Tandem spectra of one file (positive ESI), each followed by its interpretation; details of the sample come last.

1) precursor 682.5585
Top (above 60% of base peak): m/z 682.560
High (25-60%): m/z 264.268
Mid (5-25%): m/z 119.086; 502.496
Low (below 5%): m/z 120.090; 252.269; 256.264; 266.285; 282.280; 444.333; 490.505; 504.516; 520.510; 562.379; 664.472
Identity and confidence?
The ion is C40H76NO7+. Class: Sphingolipids. Retention time: 372 s.
Peaks:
- m/z 119.086 C9H11+
- m/z 252.269 C17H34N+
- m/z 264.268 C18H34N+
- m/z 282.280 C18H36NO+
- m/z 502.496 C34H64NO+
- m/z 504.516 C34H66NO+
- m/z 520.510 C34H66NO2+
- m/z 682.560 precursor

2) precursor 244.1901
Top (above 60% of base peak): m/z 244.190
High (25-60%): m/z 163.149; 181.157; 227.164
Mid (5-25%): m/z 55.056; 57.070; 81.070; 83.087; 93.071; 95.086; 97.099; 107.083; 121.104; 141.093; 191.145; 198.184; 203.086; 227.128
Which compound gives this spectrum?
The ion is C13H26NO3+. Retention time: 200 s.
Peaks:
- m/z 57.070 C4H9+
- m/z 81.070 C6H9+
- m/z 83.087 C6H11+
- m/z 95.086 C7H11+
- m/z 163.149 C12H19+ (loss of CH7NO3)
- m/z 191.145 C13H19O+ (loss of 2 H2O + NH3)
- m/z 227.164 C13H23O3+ (loss of NH3)
- m/z 244.190 precursor

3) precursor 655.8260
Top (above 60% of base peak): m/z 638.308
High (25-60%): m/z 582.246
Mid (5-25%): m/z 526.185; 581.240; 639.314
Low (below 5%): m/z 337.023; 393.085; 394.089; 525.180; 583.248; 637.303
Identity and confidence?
No confident match or formula. Retention time: 163 s.

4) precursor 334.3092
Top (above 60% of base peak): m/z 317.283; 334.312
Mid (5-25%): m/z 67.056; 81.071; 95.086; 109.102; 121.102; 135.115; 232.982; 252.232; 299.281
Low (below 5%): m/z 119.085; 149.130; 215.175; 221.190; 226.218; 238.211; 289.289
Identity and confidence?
The ion is C22H40NO+. Retention time: 201 s.
Peaks:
- m/z 95.086 C7H11+
- m/z 109.102 C8H13+
- m/z 119.085 C9H11+
- m/z 121.102 C9H13+
- m/z 221.190 C15H25O+
- m/z 226.218 C14H28NO+
- m/z 252.232 C16H30NO+ (loss of C6H10)
- m/z 289.289 C21H37+ (loss of CH3NO)
- m/z 317.283 C22H37O+ (loss of NH3)
- m/z 334.312 precursor

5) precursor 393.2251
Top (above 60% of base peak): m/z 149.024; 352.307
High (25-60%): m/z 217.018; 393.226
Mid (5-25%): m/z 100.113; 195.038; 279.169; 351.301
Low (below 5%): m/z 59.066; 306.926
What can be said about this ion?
No annotation. Retention time: 196 s.

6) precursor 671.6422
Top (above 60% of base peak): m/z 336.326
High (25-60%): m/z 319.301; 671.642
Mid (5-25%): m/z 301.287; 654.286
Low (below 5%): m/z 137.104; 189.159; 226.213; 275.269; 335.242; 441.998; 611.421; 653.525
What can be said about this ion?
The ion is C44H83N2O2+. Retention time: 238 s.
Peaks:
- m/z 301.287 C17H37N2O2+
- m/z 319.301 C22H39O+
- m/z 336.326 C22H42NO+
- m/z 671.642 precursor

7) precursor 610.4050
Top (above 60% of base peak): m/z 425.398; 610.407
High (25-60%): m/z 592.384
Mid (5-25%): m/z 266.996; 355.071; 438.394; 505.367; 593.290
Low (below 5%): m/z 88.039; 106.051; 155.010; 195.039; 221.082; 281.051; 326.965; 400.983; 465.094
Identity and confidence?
The ion is C30H61NO9P+. Class: Glycerophospholipids. Retention time: 258 s.
Peaks:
- m/z 425.398 C27H53O3+
- m/z 438.394 C27H52NO3+
- m/z 505.367 C27H54O6P+
- m/z 610.407 precursor

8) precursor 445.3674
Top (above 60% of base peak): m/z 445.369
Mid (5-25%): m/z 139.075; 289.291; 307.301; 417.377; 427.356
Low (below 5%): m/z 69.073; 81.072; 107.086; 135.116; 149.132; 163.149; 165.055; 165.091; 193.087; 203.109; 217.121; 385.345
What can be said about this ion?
The ion is C29H49O3+. Retention time: 360 s.
Peaks:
- m/z 107.086 C8H11+
- m/z 139.075 C8H11O2+
- m/z 149.132 C11H17+
- m/z 163.149 C12H19+
- m/z 165.055 C9H9O3+
- m/z 165.091 C10H13O2+
- m/z 193.087 C11H13O3+
- m/z 217.121 C14H17O2+
- m/z 289.291 C21H37+
- m/z 307.301 C21H39O+
- m/z 385.345 C27H45O+ (loss of C2H4O2)
- m/z 427.356 C29H47O2+ (loss of H2O)
- m/z 445.369 precursor

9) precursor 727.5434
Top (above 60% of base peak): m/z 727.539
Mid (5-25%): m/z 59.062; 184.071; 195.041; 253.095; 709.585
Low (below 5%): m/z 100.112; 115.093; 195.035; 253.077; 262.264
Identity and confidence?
Unknown. Retention time: 312 s.

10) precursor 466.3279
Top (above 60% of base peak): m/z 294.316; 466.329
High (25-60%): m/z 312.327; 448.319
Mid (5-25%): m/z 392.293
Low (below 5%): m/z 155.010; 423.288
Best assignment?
The ion is C23H49NO6P+. Class: Glycerophospholipids. Retention time: 176 s.
Peaks:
- m/z 294.316 C20H40N+
- m/z 312.327 C20H42NO+
- m/z 392.293 C20H43NO4P+ (loss of C3H6O2)
- m/z 423.288 C21H44O6P+ (loss of C2H5N)
- m/z 448.319 C23H47NO5P+ (loss of H2O)
- m/z 466.329 precursor

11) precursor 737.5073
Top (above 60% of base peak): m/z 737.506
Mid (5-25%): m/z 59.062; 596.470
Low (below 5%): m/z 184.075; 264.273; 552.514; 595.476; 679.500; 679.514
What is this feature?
No confident match or formula. Retention time: 338 s.

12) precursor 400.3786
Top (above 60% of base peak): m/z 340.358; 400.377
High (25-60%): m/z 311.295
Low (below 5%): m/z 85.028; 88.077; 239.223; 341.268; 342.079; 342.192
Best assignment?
The ion is C24H50NO3+. Retention time: 198 s.
Peaks:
- m/z 85.028 C4H5O2+
- m/z 311.295 C20H39O2+ (loss of C4H11NO)
- m/z 340.358 C22H46NO+ (loss of C2H4O2)
- m/z 400.377 precursor

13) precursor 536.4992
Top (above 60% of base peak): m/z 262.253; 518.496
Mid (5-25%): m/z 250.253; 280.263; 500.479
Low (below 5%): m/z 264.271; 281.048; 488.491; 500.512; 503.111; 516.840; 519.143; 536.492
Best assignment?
Ion C34H66NO3+, likely [M+H]+ of C34H65NO3; structure open. Class: Sphingolipids. Retention time: 387 s.
Peaks:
- m/z 250.253 C17H32N+
- m/z 262.253 C18H32N+
- m/z 280.263 C18H34NO+
- m/z 518.496 C34H64NO2+ (loss of H2O)

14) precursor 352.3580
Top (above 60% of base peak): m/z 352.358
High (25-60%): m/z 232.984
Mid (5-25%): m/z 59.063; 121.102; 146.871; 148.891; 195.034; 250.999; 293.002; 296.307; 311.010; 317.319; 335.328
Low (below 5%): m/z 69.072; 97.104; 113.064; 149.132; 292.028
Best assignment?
No confident match or formula. Retention time: 306 s.

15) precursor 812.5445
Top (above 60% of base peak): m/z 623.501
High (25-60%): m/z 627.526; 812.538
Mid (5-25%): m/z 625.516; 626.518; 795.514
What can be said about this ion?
phosphatidylglycerol (or its isomer BMP); PG 38:6; C44H75O10P; [M+NH4]+. Sum composition; the individual chains are not resolved. Retention time: 320 s.
Peaks:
- m/z 626.518 C40H68NO4+
- m/z 795.514 C44H76O10P+ (loss of NH3)
- m/z 812.538 precursor

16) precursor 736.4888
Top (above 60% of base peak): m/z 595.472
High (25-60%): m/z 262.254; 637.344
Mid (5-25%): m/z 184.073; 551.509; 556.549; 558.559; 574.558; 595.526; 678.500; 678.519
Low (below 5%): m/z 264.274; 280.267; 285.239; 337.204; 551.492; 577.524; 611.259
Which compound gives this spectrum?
The ion is C41H71NO8P+. Class: Glycerophospholipids. Retention time: 342 s.
Peaks:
- m/z 184.073 C5H15NO4P+
- m/z 262.254 C18H32N+
- m/z 556.549 C38H70NO+
- m/z 595.472 C39H63O4+

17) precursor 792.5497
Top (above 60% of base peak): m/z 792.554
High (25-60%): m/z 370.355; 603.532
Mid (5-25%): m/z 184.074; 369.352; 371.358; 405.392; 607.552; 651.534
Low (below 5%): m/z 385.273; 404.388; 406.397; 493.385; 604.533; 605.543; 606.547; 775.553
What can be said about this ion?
The ion is C45H79NO8P+. Retention time: 363 s.
Peaks:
- m/z 184.074 C5H15NO4P+
- m/z 369.352 C27H45+
- m/z 404.388 C27H50NO+
- m/z 603.532 C39H71O4+
- m/z 606.547 C38H72NO4+
- m/z 792.554 precursor

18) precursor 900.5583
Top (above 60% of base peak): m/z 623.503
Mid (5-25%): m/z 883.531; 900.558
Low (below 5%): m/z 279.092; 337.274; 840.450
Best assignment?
[M+NH4]+ of PI 38:6, C47H79O13P (rule-based lipid annotation). Sum composition; the individual chains are not resolved. Retention time: 295 s.
Peaks:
- m/z 337.274 C21H37O3+
- m/z 883.531 C47H80O13P+ (loss of NH3)
- m/z 900.558 precursor

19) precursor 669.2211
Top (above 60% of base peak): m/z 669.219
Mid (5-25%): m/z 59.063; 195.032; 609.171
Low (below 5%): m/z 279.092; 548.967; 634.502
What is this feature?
Unassigned. Retention time: 241 s.

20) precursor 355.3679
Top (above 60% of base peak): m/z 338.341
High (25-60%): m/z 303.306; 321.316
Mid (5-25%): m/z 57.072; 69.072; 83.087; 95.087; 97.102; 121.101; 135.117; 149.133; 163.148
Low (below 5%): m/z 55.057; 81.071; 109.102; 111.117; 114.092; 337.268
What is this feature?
Tentative composition C22H47N2O+. Retention time: 276 s.
Peaks:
- m/z 83.087 C6H11+
- m/z 95.087 C7H11+
- m/z 97.102 C7H13+
- m/z 109.102 C8H13+
- m/z 111.117 C8H15+
- m/z 114.092 C6H12NO+
- m/z 121.101 C9H13+
- m/z 135.117 C10H15+
- m/z 149.133 C11H17+
- m/z 163.148 C12H19+
- m/z 338.341 C22H44NO+ (loss of NH3)

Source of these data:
Organism or sample type: Mus musculus
Study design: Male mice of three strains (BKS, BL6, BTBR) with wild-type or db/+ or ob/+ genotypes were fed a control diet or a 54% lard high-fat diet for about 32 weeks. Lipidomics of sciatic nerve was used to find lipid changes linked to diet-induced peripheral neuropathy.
Time: 36 weeks of age
Method: QTOF positive mode
Treatment: high-fat diet (54% kcal lard)
Genotype: wild type
Strain: BTBR
Material: sciatic nerve
Project: Metabolomics Workbench ST000780 - GNPS - High fat diet and sciatic nerves functions
